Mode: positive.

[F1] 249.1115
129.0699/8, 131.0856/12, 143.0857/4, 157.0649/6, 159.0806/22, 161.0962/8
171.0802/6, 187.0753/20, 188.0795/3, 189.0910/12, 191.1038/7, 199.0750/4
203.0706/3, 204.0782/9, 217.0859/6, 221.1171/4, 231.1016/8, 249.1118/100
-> Composition C14H17O4+; not identified further. Estimated probability 1.00. It comes off at 177 s.
Assigned peaks: 249.1118 = precursor; 231.1016 = C14H15O3+ loss of H2O; 221.1171 = C13H17O3+ loss of CO; 217.0859 = C13H13O3+ loss of CH4O; 204.0782 = C12H12O3+•; 203.0706 = C12H11O3+ loss of C2H6O; 199.0750 = C13H11O2+ loss of CH6O2; 189.0910 = C12H13O2+ loss of C2H4O2; 187.0753 = C12H11O2+ loss of C2H6O2; 171.0802 = C12H11O+ loss of C2H6O3; 161.0962 = C11H13O+ loss of C3H4O3; 159.0806 = C11H11O+ loss of C3H6O3; 157.0649 = C11H9O+ loss of C3H8O3; 143.0857 = C11H11+; 131.0856 = C10H11+; 129.0699 = C10H9+

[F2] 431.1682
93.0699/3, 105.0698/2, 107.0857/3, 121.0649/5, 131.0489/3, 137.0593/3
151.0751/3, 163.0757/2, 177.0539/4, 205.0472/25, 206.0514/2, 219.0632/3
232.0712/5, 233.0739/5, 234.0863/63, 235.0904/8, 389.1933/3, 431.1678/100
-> Unassigned. It comes off at 177 s.

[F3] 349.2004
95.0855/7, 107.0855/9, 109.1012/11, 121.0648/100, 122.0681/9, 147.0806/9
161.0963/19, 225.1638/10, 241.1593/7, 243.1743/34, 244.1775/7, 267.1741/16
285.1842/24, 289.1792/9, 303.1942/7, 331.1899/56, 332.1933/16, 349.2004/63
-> Composition C20H29O5+; not identified further. Estimated probability 1.00. It comes off at 179 s.
Assigned peaks: 349.2004 = precursor; 331.1899 = C20H27O4+ loss of H2O; 303.1942 = C19H27O3+ loss of CH2O2; 289.1792 = C18H25O3+ loss of C2H4O2; 285.1842 = C19H25O2+ loss of CH2O2 + H2O; 267.1741 = C19H23O+ loss of CH6O4; 243.1743 = C17H23O+; 241.1593 = C17H21O+; 225.1638 = C17H21+; 161.0963 = C11H13O+; 147.0806 = C10H11O+; 109.1012 = C8H13+; 107.0855 = C8H11+; 95.0855 = C7H11+

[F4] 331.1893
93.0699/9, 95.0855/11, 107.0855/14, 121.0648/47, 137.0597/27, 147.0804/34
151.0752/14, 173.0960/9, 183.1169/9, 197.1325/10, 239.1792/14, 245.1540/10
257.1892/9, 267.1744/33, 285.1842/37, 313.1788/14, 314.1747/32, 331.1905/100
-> Composition C20H27O4+; not identified further. Estimated probability 1.00. It comes off at 179 s.
Assigned peaks: 331.1905 = precursor; 313.1788 = C20H25O3+ loss of H2O; 285.1842 = C19H25O2+ loss of CH2O2; 267.1744 = C19H23O+ loss of CH2O2 + H2O; 257.1892 = C18H25O+ loss of C2H2O3; 245.1540 = C16H21O2+ loss of C4H6O2; 239.1792 = C18H23+ loss of C2H4O4; 197.1325 = C15H17+; 183.1169 = C14H15+; 173.0960 = C12H13O+; 151.0752 = C9H11O2+; 147.0804 = C10H11O+; 107.0855 = C8H11+; 95.0855 = C7H11+; 93.0699 = C7H9+

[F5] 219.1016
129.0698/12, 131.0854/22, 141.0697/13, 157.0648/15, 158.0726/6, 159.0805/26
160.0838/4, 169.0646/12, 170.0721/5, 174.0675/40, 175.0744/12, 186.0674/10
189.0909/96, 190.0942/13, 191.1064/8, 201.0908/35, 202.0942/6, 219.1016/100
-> Composition C13H15O3+; not identified further. Estimated probability 1.00. It comes off at 179 s.
Assigned peaks: 219.1016 = precursor; 201.0908 = C13H13O2+ loss of H2O; 191.1064 = C12H15O2+ loss of CO; 189.0909 = C12H13O2+ loss of CH2O; 186.0674 = C12H10O2+•; 175.0744 = C11H11O2+ loss of C2H4O; 174.0675 = C11H10O2+•; 169.0646 = C12H9O+ loss of CH6O2; 159.0805 = C11H11O+ loss of C2H4O2; 157.0648 = C11H9O+ loss of C2H6O2; 141.0697 = C11H9+ loss of C2H6O3; 131.0854 = C10H11+ loss of C3H4O3; 129.0698 = C10H9+ loss of C3H6O3

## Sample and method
Organism or sample type: Mus musculus
Mass spectrometer: Q Exactive
Preparation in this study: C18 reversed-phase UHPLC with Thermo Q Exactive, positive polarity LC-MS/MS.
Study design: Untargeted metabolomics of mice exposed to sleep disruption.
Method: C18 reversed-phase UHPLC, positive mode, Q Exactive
Strain: C57BL/6N
Treatment: sleep disruption (group not specified)
Dataset: ONR MouseStudy
